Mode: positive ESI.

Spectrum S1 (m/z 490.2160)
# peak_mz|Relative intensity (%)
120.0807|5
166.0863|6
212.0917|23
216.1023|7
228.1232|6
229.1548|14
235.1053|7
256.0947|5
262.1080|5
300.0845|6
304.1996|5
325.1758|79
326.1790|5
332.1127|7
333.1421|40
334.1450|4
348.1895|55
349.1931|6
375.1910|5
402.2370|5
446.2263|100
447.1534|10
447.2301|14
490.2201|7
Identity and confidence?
Unknown. Retention time: 4.2 min.

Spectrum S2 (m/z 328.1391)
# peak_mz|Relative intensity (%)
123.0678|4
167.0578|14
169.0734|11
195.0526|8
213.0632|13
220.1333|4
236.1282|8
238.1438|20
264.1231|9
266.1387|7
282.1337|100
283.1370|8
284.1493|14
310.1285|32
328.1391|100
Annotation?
Likely formula C15H21NO7 ([M+H]+, ion C15H22NO7+). Class: Carboxylic acids and derivatives. Retention time: 4.2 min.
Peak formulas, by exact mass: m/z 328.1391 C15H22NO7+ precursor; m/z 310.1285 C15H20NO6+ (H2O lost); m/z 284.1493 C14H22NO5+ (CO2 lost); m/z 282.1337 C14H20NO5+ (CH2O2 lost); m/z 266.1387 C14H20NO4+ (CH2O3 lost); m/z 264.1231 C14H18NO4+ (CH2O2 + H2O lost); m/z 238.1438 C13H20NO3+ (C2H2O4 lost); m/z 236.1282 C13H18NO3+ (C2H4O4 lost); m/z 220.1333 C13H18NO2+; m/z 213.0632 C9H11NO5+•; m/z 169.0734 C8H11NO3+•; m/z 167.0578 C8H9NO3+•

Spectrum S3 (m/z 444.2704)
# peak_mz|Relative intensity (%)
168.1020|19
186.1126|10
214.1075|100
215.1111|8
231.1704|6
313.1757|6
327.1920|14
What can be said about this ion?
Likely formula C21H37N3O7 ([M+H]+, ion C21H38N3O7+). Retention time: 4.3 min.
Peak formulas, by exact mass: m/z 327.1920 C16H27N2O5+; m/z 313.1757 C15H25N2O5+; m/z 231.1704 C11H23N2O3+; m/z 214.1075 C10H16NO4+; m/z 186.1126 C9H16NO3+; m/z 168.1020 C9H14NO2+

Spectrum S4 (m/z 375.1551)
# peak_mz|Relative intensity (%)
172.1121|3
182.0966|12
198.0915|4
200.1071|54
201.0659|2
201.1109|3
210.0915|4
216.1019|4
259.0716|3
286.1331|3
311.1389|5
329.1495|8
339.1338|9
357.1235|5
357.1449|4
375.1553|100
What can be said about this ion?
Likely formula C19H22N2O6 ([M+H]+, ion C19H23N2O6+). Retention time: 4.3 min.
Peak formulas, by exact mass: m/z 375.1553 C19H23N2O6+ precursor; m/z 357.1449 C19H21N2O5+ (H2O lost); m/z 339.1338 C19H19N2O4+ (2 H2O lost); m/z 329.1495 C18H21N2O4+ (CH2O2 lost); m/z 311.1389 C18H19N2O3+ (CH2O2 + H2O lost); m/z 259.0716 C13H11N2O4+; m/z 216.1019 C13H14NO2+; m/z 210.0915 C14H12NO+; m/z 201.0659 C11H9N2O2+; m/z 200.1071 C13H14NO+; m/z 198.0915 C13H12NO+; m/z 182.0966 C13H12N+; m/z 172.1121 C12H14N+

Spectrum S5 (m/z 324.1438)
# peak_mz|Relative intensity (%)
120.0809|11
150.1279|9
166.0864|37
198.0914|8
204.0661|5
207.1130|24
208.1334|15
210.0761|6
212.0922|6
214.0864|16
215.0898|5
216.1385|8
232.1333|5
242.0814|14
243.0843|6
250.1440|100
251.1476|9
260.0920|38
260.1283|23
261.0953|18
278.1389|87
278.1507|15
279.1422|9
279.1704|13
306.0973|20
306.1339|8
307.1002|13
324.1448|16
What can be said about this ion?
Likely formula C16H21NO6 ([M+H]+, ion C16H22NO6+). Retention time: 4.3 min.
Peak formulas, by exact mass: m/z 324.1448 C16H22NO6+ precursor; m/z 306.1339 C16H20NO5+ (H2O lost); m/z 278.1389 C15H20NO4+ (CH2O2 lost); m/z 260.1283 C15H18NO3+ (CH2O2 + H2O lost); m/z 260.0920 C14H14NO4+ (C2H8O2 lost); m/z 250.1440 C14H20NO3+ (C2H2O3 lost); m/z 242.0814 C14H12NO3+ (C2H10O3 lost); m/z 232.1333 C14H18NO2+ (C2H4O4 lost); m/z 216.1385 C14H18NO+; m/z 214.0864 C13H12NO2+; m/z 212.0922 C10H14NO4+; m/z 210.0761 C10H12NO4+; m/z 208.1334 C12H18NO2+; m/z 204.0661 C11H10NO3+; m/z 198.0914 C13H12NO+; m/z 166.0864 C9H12NO2+; m/z 150.1279 C10H16N+

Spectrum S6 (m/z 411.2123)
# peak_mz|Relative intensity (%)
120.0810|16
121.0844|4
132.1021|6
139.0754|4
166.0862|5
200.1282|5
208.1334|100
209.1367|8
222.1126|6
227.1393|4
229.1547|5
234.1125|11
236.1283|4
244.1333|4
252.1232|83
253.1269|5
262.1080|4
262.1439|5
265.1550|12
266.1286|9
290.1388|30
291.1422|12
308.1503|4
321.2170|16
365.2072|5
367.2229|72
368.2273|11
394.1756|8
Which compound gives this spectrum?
Likely formula C20H30N2O7 ([M+H]+, ion C20H31N2O7+). Retention time: 4.4 min.
Peak formulas, by exact mass: m/z 367.2229 C19H31N2O5+ (CO2 lost); m/z 365.2072 C19H29N2O5+ (CH2O2 lost); m/z 321.2170 C18H29N2O3+ (C2H2O4 lost); m/z 308.1503 C16H22NO5+; m/z 290.1388 C16H20NO4+; m/z 265.1550 C14H21N2O3+; m/z 262.1439 C15H20NO3+; m/z 262.1080 C14H16NO4+; m/z 252.1232 C13H18NO4+; m/z 244.1333 C15H18NO2+; m/z 236.1283 C13H18NO3+; m/z 234.1125 C13H16NO3+; m/z 229.1547 C11H21N2O3+; m/z 227.1393 C11H19N2O3+; m/z 222.1126 C12H16NO3+; m/z 208.1334 C12H18NO2+; m/z 200.1282 C10H18NO3+; m/z 166.0862 C9H12NO2+; m/z 139.0754 C8H11O2+; m/z 132.1021 C6H14NO2+

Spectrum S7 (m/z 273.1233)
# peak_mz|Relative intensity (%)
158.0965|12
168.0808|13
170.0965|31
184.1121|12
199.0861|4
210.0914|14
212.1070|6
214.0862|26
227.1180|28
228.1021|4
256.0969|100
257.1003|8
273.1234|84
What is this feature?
Likely formula C15H16N2O3 ([M+H]+, ion C15H17N2O3+). Retention time: 4.4 min.
Peak formulas, by exact mass: m/z 273.1234 C15H17N2O3+ precursor; m/z 256.0969 C15H14NO3+ (NH3 lost); m/z 228.1021 C14H14NO2+ (CH3NO lost); m/z 227.1180 C14H15N2O+ (CH2O2 lost); m/z 214.0862 C13H12NO2+ (C2H5NO lost); m/z 212.1070 C14H14NO+ (CH3NO2 lost); m/z 210.0914 C14H12NO+ (CH5NO2 lost); m/z 199.0861 C12H11N2O+ (C3H6O2 lost); m/z 184.1121 C13H14N+ (C2H3NO3 lost); m/z 170.0965 C12H12N+; m/z 168.0808 C12H10N+; m/z 158.0965 C11H12N+

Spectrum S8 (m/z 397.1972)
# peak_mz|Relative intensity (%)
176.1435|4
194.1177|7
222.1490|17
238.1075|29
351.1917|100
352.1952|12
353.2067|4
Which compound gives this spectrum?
Level 4: C19H28N2O7 | [M+H]+. Retention time: 4.5 min.
Peak formulas, by exact mass: m/z 353.2067 C18H29N2O5+ (CO2 lost); m/z 351.1917 C18H27N2O5+ (CH2O2 lost); m/z 238.1075 C12H16NO4+; m/z 222.1490 C13H20NO2+; m/z 194.1177 C11H16NO2+; m/z 176.1435 C12H18N+

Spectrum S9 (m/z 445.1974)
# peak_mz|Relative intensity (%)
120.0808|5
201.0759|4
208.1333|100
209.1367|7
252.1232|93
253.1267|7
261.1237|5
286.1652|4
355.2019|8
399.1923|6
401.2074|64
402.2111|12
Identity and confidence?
Likely formula C23H28N2O7 ([M+H]+, ion C23H29N2O7+). Retention time: 4.5 min.
Peak formulas, by exact mass: m/z 401.2074 C22H29N2O5+ (CO2 lost); m/z 399.1923 C22H27N2O5+ (CH2O2 lost); m/z 355.2019 C21H27N2O3+ (C2H2O4 lost); m/z 286.1652 C14H24NO5+; m/z 261.1237 C14H17N2O3+; m/z 252.1232 C13H18NO4+; m/z 208.1333 C12H18NO2+; m/z 201.0759 C9H13O5+

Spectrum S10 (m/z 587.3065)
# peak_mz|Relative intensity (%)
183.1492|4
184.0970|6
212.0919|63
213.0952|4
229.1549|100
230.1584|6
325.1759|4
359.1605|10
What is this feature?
Unassigned. Retention time: 4.5 min.

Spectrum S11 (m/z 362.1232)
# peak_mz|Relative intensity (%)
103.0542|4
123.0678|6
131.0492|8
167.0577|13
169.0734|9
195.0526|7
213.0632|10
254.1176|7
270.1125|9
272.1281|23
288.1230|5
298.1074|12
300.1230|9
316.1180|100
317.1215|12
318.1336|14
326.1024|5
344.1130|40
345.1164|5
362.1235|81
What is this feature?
The ion is C18H20NO7+. Retention time: 4.5 min.
Peak formulas, by exact mass: m/z 362.1235 C18H20NO7+ precursor; m/z 344.1130 C18H18NO6+ (H2O lost); m/z 326.1024 C18H16NO5+ (2 H2O lost); m/z 318.1336 C17H20NO5+ (CO2 lost); m/z 316.1180 C17H18NO5+ (CH2O2 lost); m/z 300.1230 C17H18NO4+ (CH2O3 lost); m/z 298.1074 C17H16NO4+ (CH2O2 + H2O lost); m/z 288.1230 C16H18NO4+ (C2H2O3 lost); m/z 272.1281 C16H18NO3+ (C2H2O4 lost); m/z 270.1125 C16H16NO3+ (C2H4O4 lost); m/z 254.1176 C16H16NO2+; m/z 213.0632 C9H11NO5+•; m/z 167.0577 C8H9NO3+•; m/z 131.0492 C9H7O+; m/z 103.0542 C8H7+

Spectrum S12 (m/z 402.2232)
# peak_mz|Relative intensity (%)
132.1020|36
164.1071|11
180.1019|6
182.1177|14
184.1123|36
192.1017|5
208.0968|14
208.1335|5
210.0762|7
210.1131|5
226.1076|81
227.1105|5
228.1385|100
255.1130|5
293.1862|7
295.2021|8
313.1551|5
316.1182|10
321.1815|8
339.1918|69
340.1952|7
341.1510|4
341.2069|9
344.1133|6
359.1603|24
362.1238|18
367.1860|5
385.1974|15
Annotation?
Likely formula C18H28N2O7 ([M+NH4]+, ion C18H32N3O7+). Class: Carboxylic acids and derivatives. Retention time: 4.5 min.
Peak formulas, by exact mass: m/z 385.1974 C18H29N2O7+ (NH3 lost); m/z 367.1860 C18H27N2O6+ (H2O + NH3 lost); m/z 341.2069 C17H29N2O5+ (CH3NO2 lost); m/z 339.1918 C17H27N2O5+ (CH5NO2 lost); m/z 321.1815 C17H25N2O4+ (CH7NO3 lost); m/z 313.1551 C18H21N2O3+ (H11NO4 lost); m/z 295.2021 C16H27N2O3+; m/z 293.1862 C16H25N2O3+; m/z 255.1130 C15H15N2O2+; m/z 228.1385 C15H18NO+; m/z 226.1076 C11H16NO4+; m/z 210.1131 C11H16NO3+; m/z 210.0762 C10H12NO4+; m/z 208.1335 C12H18NO2+; m/z 208.0968 C11H14NO3+; m/z 192.1017 C11H14NO2+; m/z 184.1123 C13H14N+; m/z 182.1177 C10H16NO2+; m/z 180.1019 C10H14NO2+; m/z 164.1071 C10H14NO+; m/z 132.1020 C6H14NO2+

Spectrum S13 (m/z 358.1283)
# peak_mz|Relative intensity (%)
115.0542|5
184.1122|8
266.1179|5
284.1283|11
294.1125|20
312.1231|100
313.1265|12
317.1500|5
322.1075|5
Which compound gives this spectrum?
Likely formula C19H19NO6 ([M+H]+, ion C19H20NO6+). Retention time: 4.5 min.
Peak formulas, by exact mass: m/z 322.1075 C19H16NO4+ (2 H2O lost); m/z 312.1231 C18H18NO4+ (CH2O2 lost); m/z 294.1125 C18H16NO3+ (CH2O2 + H2O lost); m/z 284.1283 C17H18NO3+ (C2H2O3 lost); m/z 266.1179 C17H16NO2+ (C2H4O4 lost); m/z 184.1122 C13H14N+; m/z 115.0542 C9H7+

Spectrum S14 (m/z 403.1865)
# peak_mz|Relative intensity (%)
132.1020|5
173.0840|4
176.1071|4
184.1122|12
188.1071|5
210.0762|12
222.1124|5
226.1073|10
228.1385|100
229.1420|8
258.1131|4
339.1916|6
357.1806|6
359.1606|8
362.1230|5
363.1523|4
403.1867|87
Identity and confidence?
Likely formula C21H26N2O6 ([M+H]+, ion C21H27N2O6+). Retention time: 4.6 min.
Peak formulas, by exact mass: m/z 403.1867 C21H27N2O6+ precursor; m/z 359.1606 C19H23N2O5+ (C2H4O lost); m/z 357.1806 C20H25N2O4+ (CH2O2 lost); m/z 258.1131 C15H16NO3+; m/z 228.1385 C15H18NO+; m/z 226.1073 C11H16NO4+; m/z 222.1124 C12H16NO3+; m/z 210.0762 C10H12NO4+; m/z 188.1071 C12H14NO+; m/z 184.1122 C13H14N+; m/z 176.1071 C11H14NO+; m/z 132.1020 C6H14NO2+

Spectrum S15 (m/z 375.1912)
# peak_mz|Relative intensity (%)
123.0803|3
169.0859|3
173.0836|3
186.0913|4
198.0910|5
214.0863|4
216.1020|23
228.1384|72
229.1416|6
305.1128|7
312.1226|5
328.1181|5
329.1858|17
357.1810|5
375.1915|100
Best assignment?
Likely formula C20H26N2O5 ([M+H]+, ion C20H27N2O5+). Retention time: 4.6 min.
Peak formulas, by exact mass: m/z 375.1915 C20H27N2O5+ precursor; m/z 357.1810 C20H25N2O4+ (H2O lost); m/z 329.1858 C19H25N2O3+ (CH2O2 lost); m/z 312.1226 C18H18NO4+ (C2H9NO lost); m/z 305.1128 C15H17N2O5+ (C5H10 lost); m/z 228.1384 C15H18NO+; m/z 216.1020 C13H14NO2+; m/z 214.0863 C13H12NO2+; m/z 198.0910 C13H12NO+; m/z 186.0913 C12H12NO+; m/z 169.0859 C9H13O3+; m/z 123.0803 C8H11O+

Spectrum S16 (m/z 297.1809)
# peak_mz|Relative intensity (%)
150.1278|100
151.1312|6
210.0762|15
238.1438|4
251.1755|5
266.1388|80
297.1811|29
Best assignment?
Likely formula C15H24N2O4 ([M+H]+, ion C15H25N2O4+). Retention time: 4.6 min.
Peak formulas, by exact mass: m/z 297.1811 C15H25N2O4+ precursor; m/z 266.1388 C14H20NO4+ (CH5N lost); m/z 251.1755 C14H23N2O2+ (CH2O2 lost); m/z 238.1438 C13H20NO3+ (C2H5NO lost); m/z 210.0762 C10H12NO4+ (C5H13N lost); m/z 150.1278 C10H16N+

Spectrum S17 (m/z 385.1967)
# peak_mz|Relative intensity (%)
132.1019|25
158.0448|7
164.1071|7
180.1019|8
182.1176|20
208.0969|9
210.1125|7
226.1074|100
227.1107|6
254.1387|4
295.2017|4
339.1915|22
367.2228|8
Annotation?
Likely formula C18H28N2O7 ([M+H]+, ion C18H29N2O7+). Retention time: 4.6 min.
Peak formulas, by exact mass: m/z 339.1915 C17H27N2O5+ (CH2O2 lost); m/z 295.2017 C16H27N2O3+ (C2H2O4 lost); m/z 254.1387 C13H20NO4+; m/z 226.1074 C11H16NO4+; m/z 210.1125 C11H16NO3+; m/z 208.0969 C11H14NO3+; m/z 182.1176 C10H16NO2+; m/z 180.1019 C10H14NO2+; m/z 164.1071 C10H14NO+; m/z 158.0448 C6H8NO4+; m/z 132.1019 C6H14NO2+

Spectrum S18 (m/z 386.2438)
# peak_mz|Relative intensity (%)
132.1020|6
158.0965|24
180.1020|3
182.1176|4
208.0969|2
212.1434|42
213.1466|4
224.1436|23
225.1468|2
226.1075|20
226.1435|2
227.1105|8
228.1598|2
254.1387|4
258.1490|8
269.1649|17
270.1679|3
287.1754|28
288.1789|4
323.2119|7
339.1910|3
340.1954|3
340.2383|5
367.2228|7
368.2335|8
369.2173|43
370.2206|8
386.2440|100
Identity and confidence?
Likely formula C22H31N3O3 ([M+H]+, ion C22H32N3O3+). Retention time: 4.6 min.
Peak formulas, by exact mass: m/z 386.2440 C22H32N3O3+ precursor; m/z 369.2173 C22H29N2O3+ (NH3 lost); m/z 368.2335 C22H30N3O2+ (H2O lost); m/z 340.2383 C21H30N3O+ (CH2O2 lost); m/z 323.2119 C21H27N2O+ (CH5NO2 lost); m/z 287.1754 C17H23N2O2+ (C5H9NO lost); m/z 269.1649 C17H21N2O+; m/z 258.1490 C16H20NO2+; m/z 228.1598 C12H22NO3+; m/z 226.1435 C12H20NO3+; m/z 224.1436 C16H18N+; m/z 212.1434 C15H18N+; m/z 208.0969 C11H14NO3+; m/z 182.1176 C10H16NO2+; m/z 180.1020 C10H14NO2+; m/z 158.0965 C11H12N+; m/z 132.1020 C6H14NO2+

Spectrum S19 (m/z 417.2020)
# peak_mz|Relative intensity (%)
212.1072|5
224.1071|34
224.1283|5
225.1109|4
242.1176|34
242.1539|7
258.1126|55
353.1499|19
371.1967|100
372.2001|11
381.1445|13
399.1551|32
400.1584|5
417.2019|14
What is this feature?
Likely formula C22H28N2O6 ([M+H]+, ion C22H29N2O6+). Retention time: 4.6 min.
Peak formulas, by exact mass: m/z 417.2019 C22H29N2O6+ precursor; m/z 371.1967 C21H27N2O4+ (CH2O2 lost); m/z 353.1499 C20H21N2O4+ (C2H8O2 lost); m/z 258.1126 C15H16NO3+; m/z 242.1539 C16H20NO+; m/z 242.1176 C15H16NO2+; m/z 224.1283 C12H18NO3+; m/z 224.1071 C15H14NO+; m/z 212.1072 C14H14NO+

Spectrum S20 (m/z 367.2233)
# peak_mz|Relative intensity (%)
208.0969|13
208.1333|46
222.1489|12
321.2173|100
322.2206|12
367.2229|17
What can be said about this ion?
The ion is C19H31N2O5+. Retention time: 4.7 min.
Peak formulas, by exact mass: m/z 367.2229 C19H31N2O5+ precursor; m/z 321.2173 C18H29N2O3+ (CH2O2 lost); m/z 222.1489 C13H20NO2+; m/z 208.1333 C12H18NO2+; m/z 208.0969 C11H14NO3+

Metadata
Organism: Bacillus sp. YR335
MS platform: Q Exactive
Study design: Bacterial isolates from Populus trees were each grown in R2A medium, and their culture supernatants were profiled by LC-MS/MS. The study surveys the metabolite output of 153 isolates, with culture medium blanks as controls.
Sample: extract: methanol-water (1:1); medium: R2A; strain: Bacillus sp. YR335; material: culture supernatant; method: C18 reverse phase, positive mode, Q Exactive
Title: Populus trees 153 microbial isolates
Accession: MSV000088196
